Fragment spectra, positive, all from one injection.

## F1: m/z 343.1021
  110.0371/98
  125.0615/151
  131.0460/73
  137.0622/96
  140.0463/150 C7H8O3+•
  142.0251/100
  147.0759/76
  181.0502/999 C9H9O4+ (C6H10O5 lost)
  182.0513/93
  341.1937/107
Identity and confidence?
Ion formula C15H19O9+; adduct and structure open. (p = 0.91). Observed at 168 s.

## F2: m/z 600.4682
  89.0605/569 C4H9O2+
  133.0863/999 C6H13O3+
  134.0905/129
  169.1949/154 C12H25+
  177.1116/506 C8H17O4+
  257.2464/181 C16H33O2+
  301.2728/108 C18H37O3+
  583.4399/283 C30H63O10+ (NH3 lost)
  584.4434/130
  600.4656/192 C30H66NO10+ (precursor)
Identity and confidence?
Formula C30H62O10, ion [M+NH4]+. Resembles Polidocanol (CCCCCCCCCCCCOCCOCCOCCOCCOCCOCCOCCOCCOCCO) but not peak for peak; possibly an isomer. Chain, branch and double-bond positions are not determined. Class: Organooxygen compounds. Observed at 393 s.

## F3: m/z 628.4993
  89.0603/433 C4H9O2+
  117.0923/169
  133.0865/999 C6H13O3+
  177.1136/511
  197.2285/125
  241.2524/162 C16H33O+
  285.2787/229 C18H37O2+
  415.2516/136 C18H39O10+
  611.4675/322
  628.4977/177 C32H70NO10+ (precursor)
What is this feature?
Ion C32H70NO10+, likely [M+NH4]+ of C32H66O10; structure open. Class: Organooxygen compounds. (p = 0.95). Observed at 431 s.
Chance of each structure for C32H66O10 [M+NH4]+: CCCCCCCCCCCCCCOCCOCCOCCOCCOCCOCCOCCOCCOCCO (47%) | other (53%)

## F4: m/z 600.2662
  139.0406/106
  218.1064/98
  249.1123/999 C14H17O4+
  250.1139/257
  251.1211/204
  269.0576/93
  311.1192/106
  323.1444/132 C24H19O+
  333.1876/106
  339.1365/111
What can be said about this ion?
Ion C28H42NO13+, likely [M+NH4]+ of C28H38O13; structure open. (p = 1.00). Observed at 129 s.
Chance of each structure for C28H38O13 [M+NH4]+: Lyoniresinol 9'-glucoside, COc1cc(C2c3c(cc(OC)c(O)c3OC)CC(CO)C2COC2OC(CO)C(O)C(O)C2O)cc(OC)c1O (30%) | Lyoniresinol 9-glucoside, COc1cc(C2c3c(cc(OC)c(O)c3OC)CC(COC3OC(CO)C(O)C(O)C3O)C2CO)cc(OC)c1O (9%) | COc1cc(C2c3cc(OC)c(OC4OC(CO)C(O)C(O)C4O)c(OC)c3CC(CO)C2CO)cc(OC)c1O (7%) | 5,5'-Dimethoxylariciresinol 4-O-glucoside, COc1cc(CC2COC(c3cc(OC)c(OC4OC(CO)C(O)C(O)C4O)c(OC)c3)C2CO)cc(OC)c1O (4%) | other (50%)

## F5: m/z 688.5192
  89.0607/392 C4H9O2+
  117.0915/239 C6H13O2+
  133.0867/999 C6H13O3+
  177.1124/625 C8H17O4+
  213.2198/193
  257.2471/296 C16H33O2+
  301.2717/192
  589.4279/202 C32H61O9+ (C2H13NO3 lost)
  671.4913/345 C34H71O12+ (NH3 lost)
  688.5179/316 C34H74NO12+ (precursor)
Best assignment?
Ion C34H74NO12+, likely [M+NH4]+ of C34H70O12; structure open. Class: Organooxygen compounds. (p = 0.85). Observed at 390 s.
Chance of each structure for C34H70O12 [M+NH4]+: CCCCCCCCCCCCOCCOCCOCCOCCOCCOCCOCCOCCOCCOCCOCCO (48%) | other (52%)

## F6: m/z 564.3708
  97.1016/337 C7H13+
  125.0968/691 C8H13O+
  171.1012/347 C9H15O3+
  189.1124/641 C9H17O4+
  217.1421/414
  227.1283/514 C12H19O4+
  245.1377/573 C12H21O5+
  359.2421/277 C19H35O6+
  387.2367/999 C20H35O7+ (C8H19NO3 lost)
  388.2402/318
What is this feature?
Ion C28H54NO10+, likely [M+NH4]+ of C28H50O10; structure open. (p = 0.93). Observed at 302 s.

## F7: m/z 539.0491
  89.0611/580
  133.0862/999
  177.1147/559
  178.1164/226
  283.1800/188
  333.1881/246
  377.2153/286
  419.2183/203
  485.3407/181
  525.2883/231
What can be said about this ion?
Not annotated. Observed at 444 s.

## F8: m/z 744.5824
  89.0608/419
  117.0924/180
  133.0867/999 C6H13O3+
  177.1132/477 C8H17O4+
  178.1158/166
  313.3104/284 C20H41O2+
  357.3350/151 C22H45O3+
  727.5530/288 C38H79O12+ (NH3 lost)
  728.5537/116
  744.5776/347 C38H82NO12+ (precursor)
What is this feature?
Ion C38H82NO12+, likely [M+NH4]+ of C38H78O12; structure open. (p = 0.96). Observed at 465 s.
Chance of each structure for C38H78O12 [M+NH4]+: CCCCCCCCCCCCCCCCOCCOCCOCCOCCOCCOCCOCCOCCOCCOCCOCCO (43%) | other (57%)

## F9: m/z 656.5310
  89.0606/531
  133.0864/999
  177.1125/567
  221.1382/235
  225.2562/281
  313.3106/314 C20H41O2+
  415.2526/229 C18H39O10+
  653.4774/230
  654.4740/249
  656.5232/237 C34H74NO10+ (precursor)
Best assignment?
Ion C34H74NO10+, likely [M+NH4]+ of C34H70O10; structure open. (p = 0.99). Observed at 468 s.
Chance of each structure for C34H70O10 [M+NH4]+: CCCCCCCCCCCCCCCCOCCOCCOCCOCCOCCOCCOCCOCCOCCO (43%) | other (57%)

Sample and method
Organism: Homo sapiens
Instrument: maXis
Material: hand skin swab
Treatment: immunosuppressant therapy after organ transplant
Extract: methanol 100%
Clinical group: transplant recipients, chronic illness
Side: Right
Method: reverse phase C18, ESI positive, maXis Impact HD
Time: clinic visit
Dataset: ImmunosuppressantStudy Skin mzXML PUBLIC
